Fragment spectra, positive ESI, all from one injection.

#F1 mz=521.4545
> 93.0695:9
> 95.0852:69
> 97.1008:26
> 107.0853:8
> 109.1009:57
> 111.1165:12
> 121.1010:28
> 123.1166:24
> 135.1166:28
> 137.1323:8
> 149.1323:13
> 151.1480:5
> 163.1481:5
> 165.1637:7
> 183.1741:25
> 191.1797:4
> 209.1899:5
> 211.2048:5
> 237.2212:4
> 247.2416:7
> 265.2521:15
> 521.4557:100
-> Composition C33H61O4+; not identified further. It comes off at 1636 s.
Fragment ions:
m/z 93.0695 C7H9+
m/z 95.0852 C7H11+
m/z 97.1008 C7H13+
m/z 107.0853 C8H11+
m/z 109.1009 C8H13+
m/z 111.1165 C8H15+
m/z 121.1010 C9H13+
m/z 123.1166 C9H15+
m/z 135.1166 C10H15+
m/z 137.1323 C10H17+
m/z 149.1323 C11H17+
m/z 151.1480 C11H19+
m/z 163.1481 C12H19+
m/z 165.1637 C12H21+
m/z 183.1741 C12H23O+
m/z 191.1797 C14H23+
m/z 209.1899 C14H25O+
m/z 211.2048 C14H27O+
m/z 237.2212 C16H29O+
m/z 247.2416 C18H31+
m/z 265.2521 C18H33O+
m/z 521.4557 C33H61O4+ (precursor)

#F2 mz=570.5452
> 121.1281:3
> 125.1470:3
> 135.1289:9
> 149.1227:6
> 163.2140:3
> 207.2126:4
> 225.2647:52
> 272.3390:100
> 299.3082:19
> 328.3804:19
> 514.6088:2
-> Unknown. It comes off at 1661 s.

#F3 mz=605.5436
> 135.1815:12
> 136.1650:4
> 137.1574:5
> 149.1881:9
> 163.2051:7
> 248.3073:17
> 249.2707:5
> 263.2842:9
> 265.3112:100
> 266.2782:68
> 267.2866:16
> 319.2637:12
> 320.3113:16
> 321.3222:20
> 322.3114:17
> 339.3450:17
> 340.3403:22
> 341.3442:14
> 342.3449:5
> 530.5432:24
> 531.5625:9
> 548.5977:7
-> No annotation. It comes off at 1698 s.

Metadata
Instrument: LTQ Velos ETD
Method: LC-MS/MS lipidomics positive mode
Run type: pooled QC
Title: Undiagnosed Disease Network Study Results, Plasma lipidomics and metabolomics
Tags: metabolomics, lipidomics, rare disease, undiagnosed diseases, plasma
